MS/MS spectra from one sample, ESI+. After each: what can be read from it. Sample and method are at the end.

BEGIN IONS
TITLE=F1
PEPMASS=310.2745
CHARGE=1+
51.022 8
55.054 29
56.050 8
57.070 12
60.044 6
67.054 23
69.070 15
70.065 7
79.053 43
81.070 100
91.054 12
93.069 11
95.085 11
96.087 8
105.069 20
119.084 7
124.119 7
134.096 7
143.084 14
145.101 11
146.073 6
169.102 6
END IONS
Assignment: Ion formula C19H36NO2+; adduct and structure open. (p = 0.99). RT = 0.9 min.
Peak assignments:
51.022 = C4H3+
55.054 = C4H7+
56.050 = C3H6N+
57.070 = C4H9+
60.044 = C2H6NO+
67.054 = C5H7+
69.070 = C5H9+
70.065 = C4H8N+
79.053 = C6H7+
81.070 = C6H9+
91.054 = C7H7+
93.069 = C7H9+
95.085 = C7H11+
105.069 = C8H9+
134.096 = C9H12N+
145.101 = C11H13+

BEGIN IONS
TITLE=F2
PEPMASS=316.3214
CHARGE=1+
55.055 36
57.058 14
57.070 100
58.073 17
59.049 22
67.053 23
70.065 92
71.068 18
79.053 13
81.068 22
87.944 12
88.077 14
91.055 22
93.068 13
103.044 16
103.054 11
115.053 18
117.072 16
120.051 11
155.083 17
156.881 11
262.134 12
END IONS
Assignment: Ion formula C19H42NO2+; adduct and structure open. (p = 0.94). RT = 1.2 min.
Peak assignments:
55.055 = C4H7+
57.070 = C4H9+
59.049 = C3H7O+
79.053 = C6H7+

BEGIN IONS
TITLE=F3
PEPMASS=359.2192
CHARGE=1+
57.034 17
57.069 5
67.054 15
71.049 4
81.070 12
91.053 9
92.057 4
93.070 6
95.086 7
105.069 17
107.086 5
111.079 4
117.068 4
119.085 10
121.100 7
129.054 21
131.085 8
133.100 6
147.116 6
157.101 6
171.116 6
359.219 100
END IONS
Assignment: C20H32NaO4+; most likely C20H32O4 as [M+Na]+. No structure assigned. (p = 1.00). RT = 1.6 min.
Peak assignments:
57.034 = C3H5O+
57.069 = C4H9+
67.054 = C5H7+
71.049 = C4H7O+
81.070 = C6H9+
93.070 = C7H9+
95.086 = C7H11+
105.069 = C8H9+
107.086 = C8H11+
111.079 = C5H12NaO+
119.085 = C9H11+
121.100 = C9H13+
129.054 = C6H9O3+
131.085 = C10H11+
133.100 = C10H13+
147.116 = C11H15+
157.101 = C12H13+
171.116 = C13H15+
359.219 = precursor
Candidates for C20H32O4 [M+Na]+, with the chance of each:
Prostaglandin A1, CCCCCC(O)C=CC1C=CC(=O)C1CCCCCCC(=O)O: 0.16
none of these: 0.84

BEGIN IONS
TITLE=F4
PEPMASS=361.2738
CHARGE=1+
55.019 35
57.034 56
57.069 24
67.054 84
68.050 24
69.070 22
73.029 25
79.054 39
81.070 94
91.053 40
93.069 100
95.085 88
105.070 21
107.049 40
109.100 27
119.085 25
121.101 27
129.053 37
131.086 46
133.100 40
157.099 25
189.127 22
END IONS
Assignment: Ion formula C23H37O3+; adduct and structure open. (p = 1.00). RT = 1.6 min.
Peak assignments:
55.019 = C3H3O+
57.034 = C3H5O+
57.069 = C4H9+
67.054 = C5H7+
69.070 = C5H9+
73.029 = C3H5O2+
79.054 = C6H7+
81.070 = C6H9+
93.069 = C7H9+
95.085 = C7H11+
105.070 = C8H9+
107.049 = C7H7O+
119.085 = C9H11+
121.101 = C9H13+
131.086 = C10H11+
189.127 = C13H17O+

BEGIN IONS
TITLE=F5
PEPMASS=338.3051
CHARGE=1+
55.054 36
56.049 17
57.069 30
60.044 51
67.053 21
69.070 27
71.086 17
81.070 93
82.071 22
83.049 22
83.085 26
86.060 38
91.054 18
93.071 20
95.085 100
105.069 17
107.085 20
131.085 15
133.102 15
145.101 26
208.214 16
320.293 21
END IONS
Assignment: C21H40NO2+; most likely C21H39NO2 as [M+H]+. No structure assigned. (p = 0.84). RT = 1.7 min.
Peak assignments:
55.054 = C4H7+
56.049 = C3H6N+
57.069 = C4H9+
60.044 = C2H6NO+
67.053 = C5H7+
69.070 = C5H9+
71.086 = C5H11+
81.070 = C6H9+
83.049 = C5H7O+
83.085 = C6H11+
86.060 = C4H8NO+
91.054 = C7H7+
95.085 = C7H11+
105.069 = C8H9+
107.085 = C8H11+
131.085 = C10H11+
133.102 = C10H13+
145.101 = C11H13+

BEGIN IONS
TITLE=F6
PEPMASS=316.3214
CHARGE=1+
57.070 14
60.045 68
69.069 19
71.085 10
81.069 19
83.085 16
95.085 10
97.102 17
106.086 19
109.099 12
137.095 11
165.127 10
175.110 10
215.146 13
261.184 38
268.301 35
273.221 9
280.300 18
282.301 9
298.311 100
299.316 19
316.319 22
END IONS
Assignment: Ion formula C19H42NO2+; adduct and structure open. (p = 0.97). RT = 1.8 min.
Peak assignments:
57.070 = C4H9+
60.045 = C2H6NO+
69.069 = C5H9+
71.085 = C5H11+
81.069 = C6H9+
83.085 = C6H11+
95.085 = C7H11+
97.102 = C7H13+
106.086 = C4H12NO2+
268.301 = C18H38N+
280.300 = C19H38N+
298.311 = C19H40NO+
316.319 = precursor

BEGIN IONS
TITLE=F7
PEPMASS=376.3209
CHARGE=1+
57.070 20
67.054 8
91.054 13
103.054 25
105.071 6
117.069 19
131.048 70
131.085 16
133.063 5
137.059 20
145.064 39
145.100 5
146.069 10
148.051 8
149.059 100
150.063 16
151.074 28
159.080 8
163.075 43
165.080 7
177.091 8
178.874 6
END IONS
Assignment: Ion formula C24H42NO2+; adduct and structure open. (p = 1.00). RT = 1.9 min.
Peak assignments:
57.070 = C4H9+
67.054 = C5H7+
91.054 = C7H7+
103.054 = C8H7+
105.071 = C8H9+
117.069 = C9H9+
131.048 = C9H7O+
131.085 = C10H11+
145.064 = C10H9O+
145.100 = C11H13+
149.059 = C9H9O2+
159.080 = C11H11O+
163.075 = C10H11O2+
177.091 = C11H13O2+

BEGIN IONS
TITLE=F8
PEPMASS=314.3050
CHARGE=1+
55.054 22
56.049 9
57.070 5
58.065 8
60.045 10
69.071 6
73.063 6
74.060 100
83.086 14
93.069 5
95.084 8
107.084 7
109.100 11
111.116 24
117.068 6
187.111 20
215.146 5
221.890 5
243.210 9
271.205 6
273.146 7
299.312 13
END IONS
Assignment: Ion formula C19H40NO2+; adduct and structure open. (p = 0.94). RT = 2.2 min.
Peak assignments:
55.054 = C4H7+
56.049 = C3H6N+
57.070 = C4H9+
58.065 = C3H8N+
60.045 = C2H6NO+
69.071 = C5H9+
74.060 = C3H8NO+
83.086 = C6H11+
93.069 = C7H9+
111.116 = C8H15+

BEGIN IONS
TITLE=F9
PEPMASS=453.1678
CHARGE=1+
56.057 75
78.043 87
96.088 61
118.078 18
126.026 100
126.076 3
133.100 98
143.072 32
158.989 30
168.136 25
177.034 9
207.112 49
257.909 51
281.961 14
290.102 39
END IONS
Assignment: Unknown. RT = 2.2 min

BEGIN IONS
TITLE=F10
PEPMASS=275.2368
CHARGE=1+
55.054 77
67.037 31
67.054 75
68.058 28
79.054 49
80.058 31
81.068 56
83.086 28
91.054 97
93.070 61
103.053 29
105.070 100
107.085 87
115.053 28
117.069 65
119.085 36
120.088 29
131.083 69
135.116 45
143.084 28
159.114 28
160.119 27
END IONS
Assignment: Ion formula C19H31O+; adduct and structure open. (p = 0.99). RT = 2.5 min.
Peak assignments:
55.054 = C4H7+
67.054 = C5H7+
79.054 = C6H7+
83.086 = C6H11+
91.054 = C7H7+
93.070 = C7H9+
105.070 = C8H9+
107.085 = C8H11+
117.069 = C9H9+
119.085 = C9H11+
135.116 = C10H15+

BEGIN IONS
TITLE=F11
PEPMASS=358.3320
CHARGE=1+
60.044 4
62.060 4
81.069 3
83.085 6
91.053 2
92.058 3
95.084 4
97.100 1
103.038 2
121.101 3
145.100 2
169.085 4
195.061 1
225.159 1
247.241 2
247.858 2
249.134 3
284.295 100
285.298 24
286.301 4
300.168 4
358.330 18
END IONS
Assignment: Ion formula C21H44NO3+; adduct and structure open. (p = 0.95). RT = 2.7 min.
Peak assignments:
83.085 = C6H11+
284.295 = C18H38NO+
358.330 = precursor

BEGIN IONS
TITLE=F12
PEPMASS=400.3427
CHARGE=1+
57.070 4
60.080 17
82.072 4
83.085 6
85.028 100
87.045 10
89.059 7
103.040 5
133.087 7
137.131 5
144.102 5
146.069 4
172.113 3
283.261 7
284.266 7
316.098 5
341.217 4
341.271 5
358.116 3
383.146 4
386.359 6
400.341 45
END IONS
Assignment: Ion formula C23H46NO4+; adduct and structure open. (p = 1.00). RT = 2.8 min.
Peak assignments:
60.080 = C3H10N+
83.085 = C6H11+
85.028 = C4H5O2+
87.045 = C4H7O2+
103.040 = C4H7O3+
144.102 = C7H14NO2+
400.341 = precursor

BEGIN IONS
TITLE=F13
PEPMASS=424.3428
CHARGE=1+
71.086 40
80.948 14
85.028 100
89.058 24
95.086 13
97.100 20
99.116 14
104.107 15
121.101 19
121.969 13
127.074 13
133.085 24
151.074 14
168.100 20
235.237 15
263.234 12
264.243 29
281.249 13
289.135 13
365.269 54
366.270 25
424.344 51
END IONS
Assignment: Lipid: CAR 18:2 (C25H45NO4, [M+H]+). RT = 2.8 min.
Peak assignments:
71.086 = C5H11+
85.028 = C4H5O2+
95.086 = C7H11+
97.100 = C7H13+
99.116 = C7H15+
104.107 = C5H14NO+
121.101 = C9H13+
281.249 = C18H33O2+
365.269 = C22H37O4+
424.344 = precursor

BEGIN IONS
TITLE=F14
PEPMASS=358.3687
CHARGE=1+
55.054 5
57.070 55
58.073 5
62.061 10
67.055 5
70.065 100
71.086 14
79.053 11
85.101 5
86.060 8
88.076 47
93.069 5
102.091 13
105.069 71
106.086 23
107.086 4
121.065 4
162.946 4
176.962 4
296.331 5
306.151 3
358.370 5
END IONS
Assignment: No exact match. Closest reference: 2,2'-(Tetradecylimino)diethanol, CCCCCCCCCCCCCCN(CCO)CCO ([M+H]+ 302.3054), shifted by +56.0626 (+C4H8). So [M+H]+ of C22H47NO2. The formula is firmer than the structure. RT = 3.9 min.
Peak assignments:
55.054 = C4H7+
57.070 = C4H9+
62.061 = C2H8NO+
70.065 = C4H8N+
71.086 = C5H11+
85.101 = C6H13+
86.060 = C4H8NO+
88.076 = C4H10NO+
102.091 = C5H12NO+
106.086 = C4H12NO2+
296.331 = C20H42N+
358.370 = precursor

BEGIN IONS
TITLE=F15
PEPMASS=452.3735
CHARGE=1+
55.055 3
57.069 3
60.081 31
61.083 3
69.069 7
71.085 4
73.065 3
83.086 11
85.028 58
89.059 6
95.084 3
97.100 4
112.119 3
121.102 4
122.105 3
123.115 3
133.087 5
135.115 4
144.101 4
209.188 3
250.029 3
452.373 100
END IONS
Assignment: Ion formula C27H50NO4+; adduct and structure open. (p = 0.99). RT = 4.1 min.
Peak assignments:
55.055 = C4H7+
57.069 = C4H9+
60.081 = C3H10N+
69.069 = C5H9+
71.085 = C5H11+
73.065 = C4H9O+
83.086 = C6H11+
85.028 = C4H5O2+
97.100 = C7H13+
144.101 = C7H14NO2+
452.373 = precursor

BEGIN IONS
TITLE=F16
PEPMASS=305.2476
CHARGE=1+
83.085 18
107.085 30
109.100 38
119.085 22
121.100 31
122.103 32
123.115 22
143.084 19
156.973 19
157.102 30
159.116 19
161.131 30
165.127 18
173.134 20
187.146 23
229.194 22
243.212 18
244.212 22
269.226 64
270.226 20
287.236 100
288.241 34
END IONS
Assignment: Ion formula C20H33O2+; adduct and structure open. (p = 1.00). RT = 4.5 min.
Peak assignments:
83.085 = C6H11+
107.085 = C8H11+
109.100 = C8H13+
119.085 = C9H11+
157.102 = C12H13+
159.116 = C12H15+
165.127 = C11H17O+
229.194 = C17H25+
269.226 = C20H29+
287.236 = C20H31O+
Candidates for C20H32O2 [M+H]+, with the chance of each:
Drostanolone, CC1CC2(C)C(CCC3C4CCC(O)C4(C)CCC32)CC1=O: 0.10
mestanolone, CC12CCC(=O)CC1CCC1C2CCC2(C)C1CCC2(C)O: 0.05
none of these: 0.85

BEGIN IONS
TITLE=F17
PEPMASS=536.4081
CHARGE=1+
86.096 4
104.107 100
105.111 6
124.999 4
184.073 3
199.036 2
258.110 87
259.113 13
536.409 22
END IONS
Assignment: Ion formula C28H59NO6P+; adduct and structure open. Class: Glycerophospholipids. (p = 0.92). RT = 4.6 min.
Peak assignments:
86.096 = C5H12N+
104.107 = C5H14NO+
124.999 = C2H6O4P+
258.110 = C8H21NO6P+
536.409 = precursor

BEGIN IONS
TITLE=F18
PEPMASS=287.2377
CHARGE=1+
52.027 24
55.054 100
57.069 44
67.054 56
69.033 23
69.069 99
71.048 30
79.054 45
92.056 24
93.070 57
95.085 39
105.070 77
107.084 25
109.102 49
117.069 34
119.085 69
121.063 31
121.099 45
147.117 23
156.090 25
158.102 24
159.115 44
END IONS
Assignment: Ion formula C20H31O+; adduct and structure open. (p = 0.99). RT = 4.9 min.
Peak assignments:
55.054 = C4H7+
57.069 = C4H9+
67.054 = C5H7+
69.033 = C4H5O+
69.069 = C5H9+
71.048 = C4H7O+
79.054 = C6H7+
93.070 = C7H9+
95.085 = C7H11+
105.070 = C8H9+
117.069 = C9H9+
119.085 = C9H11+
147.117 = C11H15+

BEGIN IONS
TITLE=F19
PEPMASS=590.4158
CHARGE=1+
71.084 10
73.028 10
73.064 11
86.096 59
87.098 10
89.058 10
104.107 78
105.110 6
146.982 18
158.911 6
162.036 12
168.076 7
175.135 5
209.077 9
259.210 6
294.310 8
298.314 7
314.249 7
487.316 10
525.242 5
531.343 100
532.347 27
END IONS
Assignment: C29H62NNaO7P+; most likely C29H62NO7P as [M+Na]+. No structure assigned. Class: Glycerophospholipids. (p = 0.84). RT = 5.7 min.
Peak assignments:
73.028 = C3H5O2+
73.064 = C4H9O+
86.096 = C5H12N+
104.107 = C5H14NO+
146.982 = C2H5NaO4P+
314.249 = C21H32NO+
487.316 = C24H49NaO6P+
531.343 = C26H53NaO7P+
Candidates, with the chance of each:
CCCCCCCCCCCCCCCCCCC(COCC(O)COP(=O)([O-])OCC[N+](C)(C)C)OC as [M+Na]+ (in silico): 0.09
CCCCCCCCCCCCCCCCCCOCC(OC)C(COP(=O)(O)OCC[N+](C)(C)C)OC as [M+Na]+: 0.07
none of these: 0.84

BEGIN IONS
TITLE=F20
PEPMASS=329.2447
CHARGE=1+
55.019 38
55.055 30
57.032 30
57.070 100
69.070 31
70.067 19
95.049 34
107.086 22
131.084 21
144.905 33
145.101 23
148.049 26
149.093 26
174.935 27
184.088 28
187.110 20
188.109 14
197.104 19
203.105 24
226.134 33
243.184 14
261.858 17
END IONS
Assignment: Ion formula C20H34NaO2+; adduct and structure open. This ion alone may not settle the call. (p = 0.98). RT = 6.0 min.
Peak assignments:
55.019 = C3H3O+
55.055 = C4H7+
57.070 = C4H9+
69.070 = C5H9+
95.049 = C6H7O+
107.086 = C8H11+
145.101 = C11H13+
149.093 = C8H14NaO+
203.105 = C11H16NaO2+

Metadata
Organism: Tunicata
Instrument: 6545 Q-TOF LC/MS
Preparation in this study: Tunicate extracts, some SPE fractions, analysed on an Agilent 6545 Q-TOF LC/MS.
Method: Agilent 6545 Q-TOF LC/MS
Material: tunicate
Title: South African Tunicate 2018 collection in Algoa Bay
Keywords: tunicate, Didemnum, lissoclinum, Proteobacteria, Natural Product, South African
